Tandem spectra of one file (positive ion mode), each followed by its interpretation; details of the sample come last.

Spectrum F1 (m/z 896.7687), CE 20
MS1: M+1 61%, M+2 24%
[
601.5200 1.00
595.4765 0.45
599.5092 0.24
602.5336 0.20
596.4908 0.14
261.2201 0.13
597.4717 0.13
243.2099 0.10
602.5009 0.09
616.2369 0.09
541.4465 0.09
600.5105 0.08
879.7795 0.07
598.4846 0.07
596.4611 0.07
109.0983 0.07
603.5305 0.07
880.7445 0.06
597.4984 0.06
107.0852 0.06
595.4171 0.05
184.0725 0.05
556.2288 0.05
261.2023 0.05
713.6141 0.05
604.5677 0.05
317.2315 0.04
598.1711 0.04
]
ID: The ion is C57H102NO6+. Class: Glycerolipids. Estimated probability 0.98. Retention 8.1 min.
Peak formulas, by exact mass: 107.0852 C8H11+; 243.2099 C18H27+; 261.2201 C18H29O+; 317.2315 C17H33O5+; 541.4465 C32H61O6+; 595.4765 C39H63O4+; 596.4908 C35H66NO6+; 598.4846 C38H64NO4+; 601.5200 C39H69O4+; 602.5336 C35H72NO6+; 603.5305 C39H71O4+; 604.5677 C39H74NO3+; 880.7445 C56H98NO6+

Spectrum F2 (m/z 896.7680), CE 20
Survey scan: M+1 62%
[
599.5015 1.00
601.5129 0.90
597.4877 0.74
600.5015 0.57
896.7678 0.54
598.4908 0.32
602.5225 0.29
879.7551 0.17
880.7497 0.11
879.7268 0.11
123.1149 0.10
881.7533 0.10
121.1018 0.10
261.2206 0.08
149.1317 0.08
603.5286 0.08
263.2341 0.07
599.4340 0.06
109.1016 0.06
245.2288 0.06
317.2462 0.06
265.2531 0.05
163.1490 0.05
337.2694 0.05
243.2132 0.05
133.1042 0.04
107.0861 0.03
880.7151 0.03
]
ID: The ion is C57H102NO6+. Estimated probability 1.00. Retention 8.0 min.
Peak formulas, by exact mass: 109.1016 C8H13+; 121.1018 C9H13+; 149.1317 C11H17+; 163.1490 C12H19+; 261.2206 C18H29O+; 265.2531 C18H33O+; 317.2462 C21H33O2+; 597.4877 C39H65O4+; 599.4340 C37H59O6+; 599.5015 C39H67O4+; 600.5015 C38H66NO4+; 896.7678 C57H102NO6+ precursor

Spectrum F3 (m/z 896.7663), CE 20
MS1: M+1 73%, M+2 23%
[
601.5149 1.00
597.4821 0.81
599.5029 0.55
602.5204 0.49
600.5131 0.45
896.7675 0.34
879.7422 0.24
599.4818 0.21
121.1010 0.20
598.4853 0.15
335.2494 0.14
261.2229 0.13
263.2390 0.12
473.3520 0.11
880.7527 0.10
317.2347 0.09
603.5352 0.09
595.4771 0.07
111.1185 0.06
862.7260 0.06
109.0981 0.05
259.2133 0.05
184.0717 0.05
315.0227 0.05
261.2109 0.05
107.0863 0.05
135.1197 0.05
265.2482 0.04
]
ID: Lipid: TG 54:6 (C57H98O6, [M+NH4]+). Retention 8.1 min.
Peak formulas, by exact mass: 107.0863 C8H11+; 121.1010 C9H13+; 261.2229 C18H29O+; 263.2390 C18H31O+; 599.5029 C39H67O4+; 601.5149 C39H69O4+; 603.5352 C39H71O4+; 862.7260 C56H96NO5+; 879.7422 C57H99O6+; 896.7675 C57H102NO6+ precursor

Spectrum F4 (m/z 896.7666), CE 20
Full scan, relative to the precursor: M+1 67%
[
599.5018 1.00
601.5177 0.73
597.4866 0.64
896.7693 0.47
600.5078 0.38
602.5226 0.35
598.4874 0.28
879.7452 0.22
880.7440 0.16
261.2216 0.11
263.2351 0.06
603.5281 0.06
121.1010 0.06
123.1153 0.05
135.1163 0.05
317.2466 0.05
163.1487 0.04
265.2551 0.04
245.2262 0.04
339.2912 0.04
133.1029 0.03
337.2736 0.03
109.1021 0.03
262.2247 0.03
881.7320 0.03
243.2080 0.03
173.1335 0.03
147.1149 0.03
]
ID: The ion is C57H102NO6+. Class: Glycerolipids. Estimated probability 1.00. Retention 8.0 min.
Peak formulas, by exact mass: 121.1010 C9H13+; 135.1163 C10H15+; 163.1487 C12H19+; 261.2216 C18H29O+; 263.2351 C18H31O+; 317.2466 C21H33O2+; 597.4866 C39H65O4+; 599.5018 C39H67O4+; 601.5177 C39H69O4+; 879.7452 C57H99O6+; 880.7440 C56H98NO6+; 896.7693 C57H102NO6+ precursor

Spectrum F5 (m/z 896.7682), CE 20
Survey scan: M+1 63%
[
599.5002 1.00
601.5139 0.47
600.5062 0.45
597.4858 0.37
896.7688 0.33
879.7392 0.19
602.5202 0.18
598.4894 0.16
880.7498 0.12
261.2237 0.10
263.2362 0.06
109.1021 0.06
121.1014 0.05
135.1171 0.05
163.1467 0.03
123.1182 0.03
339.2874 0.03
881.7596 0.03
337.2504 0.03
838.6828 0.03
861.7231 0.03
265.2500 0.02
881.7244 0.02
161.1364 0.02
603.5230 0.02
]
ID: triacylglycerol; TG 54:6; C57H98O6; [M+NH4]+. Retention 8.0 min.
Peak formulas, by exact mass: 109.1021 C8H13+; 121.1014 C9H13+; 135.1171 C10H15+; 263.2362 C18H31O+; 597.4858 C39H65O4+; 599.5002 C39H67O4+; 879.7392 C57H99O6+; 896.7688 C57H102NO6+ precursor

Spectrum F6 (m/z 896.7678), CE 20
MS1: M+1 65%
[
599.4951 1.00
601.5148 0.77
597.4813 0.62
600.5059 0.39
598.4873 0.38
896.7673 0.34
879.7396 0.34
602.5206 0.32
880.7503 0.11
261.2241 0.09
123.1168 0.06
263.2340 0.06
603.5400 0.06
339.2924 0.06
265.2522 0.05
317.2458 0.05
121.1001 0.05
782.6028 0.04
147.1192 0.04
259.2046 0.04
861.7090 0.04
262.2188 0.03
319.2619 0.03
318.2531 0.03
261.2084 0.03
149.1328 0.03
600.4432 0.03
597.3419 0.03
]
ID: The ion is C57H102NO6+. Class: Glycerolipids. Estimated probability 1.00. Retention 8.1 min.
Peak formulas, by exact mass: 121.1001 C9H13+; 123.1168 C9H15+; 265.2522 C18H33O+; 317.2458 C21H33O2+; 598.4873 C38H64NO4+; 601.5148 C39H69O4+; 879.7396 C57H99O6+; 896.7673 C57H102NO6+ precursor

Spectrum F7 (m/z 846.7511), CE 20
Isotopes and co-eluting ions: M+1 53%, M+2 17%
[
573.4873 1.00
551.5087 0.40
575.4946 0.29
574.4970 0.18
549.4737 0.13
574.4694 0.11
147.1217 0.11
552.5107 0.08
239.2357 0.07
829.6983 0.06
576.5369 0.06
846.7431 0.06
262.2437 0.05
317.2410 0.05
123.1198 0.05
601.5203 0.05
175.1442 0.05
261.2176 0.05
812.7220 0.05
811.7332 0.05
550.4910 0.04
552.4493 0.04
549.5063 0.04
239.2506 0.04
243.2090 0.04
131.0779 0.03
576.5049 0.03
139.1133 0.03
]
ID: The ion is C53H100NO6+. Class: Glycerolipids. Estimated probability 0.99. Retention 8.2 min.
Peak formulas, by exact mass: 239.2357 C16H31O+; 573.4873 C37H65O4+; 576.5369 C37H70NO3+; 601.5203 C39H69O4+

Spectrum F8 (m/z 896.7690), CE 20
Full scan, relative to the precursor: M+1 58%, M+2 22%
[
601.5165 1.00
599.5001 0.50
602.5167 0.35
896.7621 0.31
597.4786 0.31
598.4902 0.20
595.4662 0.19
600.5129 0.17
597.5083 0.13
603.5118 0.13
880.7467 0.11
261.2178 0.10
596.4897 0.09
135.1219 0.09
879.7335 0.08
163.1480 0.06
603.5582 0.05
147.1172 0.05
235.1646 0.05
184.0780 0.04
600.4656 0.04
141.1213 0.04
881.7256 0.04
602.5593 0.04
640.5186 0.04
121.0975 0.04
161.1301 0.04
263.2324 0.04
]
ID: The ion is C57H102NO6+. Class: Glycerolipids. Estimated probability 0.97. Retention 8.1 min.
Peak formulas, by exact mass: 147.1172 C11H15+; 163.1480 C12H19+; 596.4897 C35H66NO6+; 597.5083 C36H69O6+; 599.5001 C39H67O4+; 600.4656 C37H62NO5+; 601.5165 C39H69O4+; 602.5167 C38H68NO4+; 603.5582 C36H75O6+; 896.7621 C57H102NO6+ precursor

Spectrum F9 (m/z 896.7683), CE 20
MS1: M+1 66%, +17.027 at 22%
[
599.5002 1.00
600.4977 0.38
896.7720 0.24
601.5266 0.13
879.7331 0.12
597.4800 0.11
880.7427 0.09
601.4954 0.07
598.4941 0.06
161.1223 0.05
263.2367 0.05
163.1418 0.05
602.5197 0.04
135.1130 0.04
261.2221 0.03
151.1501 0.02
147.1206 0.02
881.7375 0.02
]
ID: The ion is C57H102NO6+. Class: Glycerolipids. Estimated probability 1.00. Retention 8.0 min.
Peak formulas, by exact mass: 263.2367 C18H31O+; 599.5002 C39H67O4+; 600.4977 C38H66NO4+; 880.7427 C56H98NO6+; 896.7720 C57H102NO6+ precursor

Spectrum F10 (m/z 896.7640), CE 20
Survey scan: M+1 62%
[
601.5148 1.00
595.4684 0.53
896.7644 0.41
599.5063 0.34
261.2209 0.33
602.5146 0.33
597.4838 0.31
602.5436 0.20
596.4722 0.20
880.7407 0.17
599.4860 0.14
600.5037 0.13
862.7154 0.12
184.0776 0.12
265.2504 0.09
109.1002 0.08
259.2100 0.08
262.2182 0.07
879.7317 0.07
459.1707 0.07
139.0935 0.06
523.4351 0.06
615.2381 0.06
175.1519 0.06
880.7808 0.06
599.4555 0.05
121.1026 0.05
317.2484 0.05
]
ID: The ion is C57H102NO6+. Class: Glycerolipids. Estimated probability 0.96. Retention 8.1 min.
Peak formulas, by exact mass: 109.1002 C8H13+; 261.2209 C18H29O+; 262.2182 C17H28NO+; 317.2484 C21H33O2+; 523.4351 C32H59O5+; 595.4684 C39H63O4+; 597.4838 C39H65O4+; 599.5063 C39H67O4+; 600.5037 C38H66NO4+; 601.5148 C39H69O4+; 602.5146 C38H68NO4+; 880.7407 C56H98NO6+; 896.7644 C57H102NO6+ precursor

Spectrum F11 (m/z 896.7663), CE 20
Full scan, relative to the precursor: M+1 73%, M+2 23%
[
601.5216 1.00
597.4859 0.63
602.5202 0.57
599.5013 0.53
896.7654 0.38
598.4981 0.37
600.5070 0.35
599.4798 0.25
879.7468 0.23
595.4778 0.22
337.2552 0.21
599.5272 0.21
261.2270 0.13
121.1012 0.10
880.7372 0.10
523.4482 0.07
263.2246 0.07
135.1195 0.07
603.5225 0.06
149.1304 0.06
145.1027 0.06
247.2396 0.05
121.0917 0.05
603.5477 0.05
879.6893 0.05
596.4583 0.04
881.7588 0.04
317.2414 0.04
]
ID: The ion is C57H102NO6+. Class: Glycerolipids. Estimated probability 0.99. Retention 8.1 min.
Peak formulas, by exact mass: 121.1012 C9H13+; 337.2552 C24H33O+; 523.4482 C36H59O2+; 597.4859 C39H65O4+; 599.5013 C39H67O4+; 599.5272 C36H71O6+; 601.5216 C39H69O4+; 603.5477 C43H71O+; 879.7468 C57H99O6+; 880.7372 C56H98NO6+; 896.7654 C57H102NO6+ precursor

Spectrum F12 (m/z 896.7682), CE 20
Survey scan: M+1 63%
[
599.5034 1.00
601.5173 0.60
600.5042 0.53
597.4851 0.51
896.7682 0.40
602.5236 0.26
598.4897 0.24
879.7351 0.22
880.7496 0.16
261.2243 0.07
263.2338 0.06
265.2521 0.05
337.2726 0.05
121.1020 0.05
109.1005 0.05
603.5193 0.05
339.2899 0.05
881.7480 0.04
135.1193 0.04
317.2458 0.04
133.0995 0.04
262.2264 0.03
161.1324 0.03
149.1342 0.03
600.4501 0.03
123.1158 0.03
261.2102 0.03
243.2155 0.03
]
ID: The ion is C57H102NO6+. Class: Glycerolipids. Estimated probability 1.00. Retention 8.0 min.
Peak formulas, by exact mass: 109.1005 C8H13+; 121.1020 C9H13+; 265.2521 C18H33O+; 337.2726 C21H37O3+; 339.2899 C21H39O3+; 597.4851 C39H65O4+; 599.5034 C39H67O4+; 601.5173 C39H69O4+; 896.7682 C57H102NO6+ precursor

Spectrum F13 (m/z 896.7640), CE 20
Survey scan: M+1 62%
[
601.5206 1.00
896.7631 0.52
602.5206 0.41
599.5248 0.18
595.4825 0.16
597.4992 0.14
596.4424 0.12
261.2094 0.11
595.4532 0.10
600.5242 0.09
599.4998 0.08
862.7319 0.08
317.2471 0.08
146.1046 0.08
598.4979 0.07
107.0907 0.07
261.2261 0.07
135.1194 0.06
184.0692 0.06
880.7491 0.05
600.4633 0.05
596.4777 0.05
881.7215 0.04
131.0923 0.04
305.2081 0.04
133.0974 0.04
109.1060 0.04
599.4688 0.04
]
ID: Likely formula C57H98O6 ([M+NH4]+, ion C57H102NO6+). Class: Glycerolipids. Estimated probability 0.95. Retention 8.1 min.
Peak formulas, by exact mass: 317.2471 C21H33O2+; 599.4998 C39H67O4+; 599.5248 C36H71O6+; 600.4633 C37H62NO5+; 600.5242 C35H70NO6+; 601.5206 C39H69O4+; 862.7319 C56H96NO5+; 896.7631 C57H102NO6+ precursor

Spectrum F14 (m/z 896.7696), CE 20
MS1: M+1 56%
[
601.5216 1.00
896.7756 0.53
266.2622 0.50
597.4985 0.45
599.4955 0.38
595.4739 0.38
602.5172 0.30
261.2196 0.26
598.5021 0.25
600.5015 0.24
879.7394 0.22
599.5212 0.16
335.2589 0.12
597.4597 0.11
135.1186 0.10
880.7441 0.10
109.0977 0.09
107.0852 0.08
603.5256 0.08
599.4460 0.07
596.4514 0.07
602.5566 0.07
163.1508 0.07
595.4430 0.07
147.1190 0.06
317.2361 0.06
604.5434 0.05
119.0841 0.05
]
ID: The ion is C57H102NO6+. Class: Glycerolipids. Estimated probability 0.98. Retention 8.1 min.
Peak formulas, by exact mass: 107.0852 C8H11+; 261.2196 C18H29O+; 335.2589 C21H35O3+; 595.4739 C39H63O4+; 598.5021 C35H68NO6+; 599.5212 C36H71O6+; 600.5015 C38H66NO4+; 601.5216 C39H69O4+; 602.5172 C38H68NO4+; 604.5434 C42H70NO+; 879.7394 C57H99O6+; 896.7756 C57H102NO6+ precursor

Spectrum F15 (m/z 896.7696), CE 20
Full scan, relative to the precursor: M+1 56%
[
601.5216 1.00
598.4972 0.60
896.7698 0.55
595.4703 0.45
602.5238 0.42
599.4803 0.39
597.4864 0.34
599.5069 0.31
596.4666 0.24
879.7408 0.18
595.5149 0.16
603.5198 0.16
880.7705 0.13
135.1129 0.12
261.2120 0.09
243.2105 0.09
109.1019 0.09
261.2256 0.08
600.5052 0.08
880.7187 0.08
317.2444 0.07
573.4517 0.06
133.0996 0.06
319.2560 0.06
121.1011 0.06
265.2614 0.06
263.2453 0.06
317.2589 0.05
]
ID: The ion is C57H102NO6+. Estimated probability 0.99. Retention 8.1 min.
Peak formulas, by exact mass: 109.1019 C8H13+; 121.1011 C9H13+; 243.2105 C18H27+; 573.4517 C36H61O5+; 595.4703 C39H63O4+; 596.4666 C38H62NO4+; 597.4864 C39H65O4+; 599.5069 C39H67O4+; 601.5216 C39H69O4+; 879.7408 C57H99O6+; 896.7698 C57H102NO6+ precursor

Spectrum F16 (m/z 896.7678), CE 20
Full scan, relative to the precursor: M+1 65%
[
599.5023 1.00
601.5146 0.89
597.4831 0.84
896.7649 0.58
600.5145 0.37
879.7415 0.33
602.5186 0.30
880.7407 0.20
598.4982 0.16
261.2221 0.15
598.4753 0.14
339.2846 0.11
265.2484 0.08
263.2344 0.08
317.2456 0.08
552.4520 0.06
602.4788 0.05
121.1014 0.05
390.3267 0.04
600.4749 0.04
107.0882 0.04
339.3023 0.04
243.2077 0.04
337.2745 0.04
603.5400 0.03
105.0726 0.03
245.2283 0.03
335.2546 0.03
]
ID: The ion is C57H102NO6+. Class: Glycerolipids. Estimated probability 1.00. Retention 8.1 min.
Peak formulas, by exact mass: 121.1014 C9H13+; 261.2221 C18H29O+; 317.2456 C21H33O2+; 597.4831 C39H65O4+; 599.5023 C39H67O4+; 601.5146 C39H69O4+; 602.4788 C37H64NO5+; 879.7415 C57H99O6+; 880.7407 C56H98NO6+; 896.7649 C57H102NO6+ precursor

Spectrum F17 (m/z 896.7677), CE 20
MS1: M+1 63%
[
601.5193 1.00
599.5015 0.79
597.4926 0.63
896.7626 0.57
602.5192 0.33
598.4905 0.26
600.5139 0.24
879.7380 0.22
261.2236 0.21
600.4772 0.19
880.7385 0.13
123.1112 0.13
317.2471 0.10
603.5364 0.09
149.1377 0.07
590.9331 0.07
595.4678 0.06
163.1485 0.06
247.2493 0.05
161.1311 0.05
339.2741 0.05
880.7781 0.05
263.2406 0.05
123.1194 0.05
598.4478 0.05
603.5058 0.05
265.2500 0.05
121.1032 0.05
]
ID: The ion is C57H102NO6+. Class: Glycerolipids. Estimated probability 1.00. Retention 8.1 min.
Peak formulas, by exact mass: 163.1485 C12H19+; 317.2471 C21H33O2+; 595.4678 C39H63O4+; 597.4926 C39H65O4+; 598.4478 C37H60NO5+; 599.5015 C39H67O4+; 601.5193 C39H69O4+; 602.5192 C38H68NO4+; 603.5364 C39H71O4+; 879.7380 C57H99O6+; 880.7385 C56H98NO6+; 896.7626 C57H102NO6+ precursor

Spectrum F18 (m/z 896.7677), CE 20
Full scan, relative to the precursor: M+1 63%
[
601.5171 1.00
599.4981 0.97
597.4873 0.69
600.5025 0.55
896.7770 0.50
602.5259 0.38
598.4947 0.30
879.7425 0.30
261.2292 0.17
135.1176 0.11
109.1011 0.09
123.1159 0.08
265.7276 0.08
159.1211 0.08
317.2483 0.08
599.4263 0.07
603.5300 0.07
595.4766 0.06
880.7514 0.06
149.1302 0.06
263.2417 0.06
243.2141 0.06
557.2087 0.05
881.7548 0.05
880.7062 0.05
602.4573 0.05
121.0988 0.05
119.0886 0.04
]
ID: The ion is C57H102NO6+. Estimated probability 1.00. Retention 8.1 min.
Peak formulas, by exact mass: 109.1011 C8H13+; 123.1159 C9H15+; 135.1176 C10H15+; 317.2483 C21H33O2+; 595.4766 C39H63O4+; 597.4873 C39H65O4+; 599.4263 C37H59O6+; 600.5025 C38H66NO4+; 601.5171 C39H69O4+; 879.7425 C57H99O6+; 896.7770 C57H102NO6+ precursor

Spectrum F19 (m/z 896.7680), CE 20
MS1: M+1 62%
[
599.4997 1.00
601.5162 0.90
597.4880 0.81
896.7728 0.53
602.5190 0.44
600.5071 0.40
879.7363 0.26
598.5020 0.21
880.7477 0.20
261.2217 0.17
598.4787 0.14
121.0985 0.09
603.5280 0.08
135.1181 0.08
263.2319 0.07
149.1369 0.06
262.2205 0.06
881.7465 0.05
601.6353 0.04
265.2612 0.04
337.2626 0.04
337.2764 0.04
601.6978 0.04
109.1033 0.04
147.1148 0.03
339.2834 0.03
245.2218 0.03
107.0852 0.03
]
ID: The ion is C57H102NO6+. Class: Glycerolipids. Estimated probability 1.00. Retention 8.0 min.
Peak formulas, by exact mass: 135.1181 C10H15+; 261.2217 C18H29O+; 597.4880 C39H65O4+; 598.4787 C38H64NO4+; 598.5020 C35H68NO6+; 599.4997 C39H67O4+; 601.5162 C39H69O4+; 896.7728 C57H102NO6+ precursor

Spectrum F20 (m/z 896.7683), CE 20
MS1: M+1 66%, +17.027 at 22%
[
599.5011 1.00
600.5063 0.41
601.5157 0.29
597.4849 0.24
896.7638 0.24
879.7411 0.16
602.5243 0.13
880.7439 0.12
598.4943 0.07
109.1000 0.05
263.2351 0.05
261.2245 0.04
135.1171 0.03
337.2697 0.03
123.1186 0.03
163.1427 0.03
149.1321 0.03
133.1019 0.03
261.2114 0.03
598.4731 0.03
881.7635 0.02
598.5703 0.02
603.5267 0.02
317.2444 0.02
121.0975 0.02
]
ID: Lipid: TG 54:6 (C57H98O6, [M+NH4]+). Retention 8.0 min.
Peak formulas, by exact mass: 109.1000 C8H13+; 263.2351 C18H31O+; 597.4849 C39H65O4+; 599.5011 C39H67O4+; 601.5157 C39H69O4+; 879.7411 C57H99O6+; 880.7439 C56H98NO6+; 896.7638 C57H102NO6+ precursor

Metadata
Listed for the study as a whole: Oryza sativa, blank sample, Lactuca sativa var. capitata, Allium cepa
Mass spectrometer: Waters Xevo G2 Q-Tof
This injection: growth med: soil (promix and vermiculite); tissue: leaf, stem; organism: Basella alba
Project: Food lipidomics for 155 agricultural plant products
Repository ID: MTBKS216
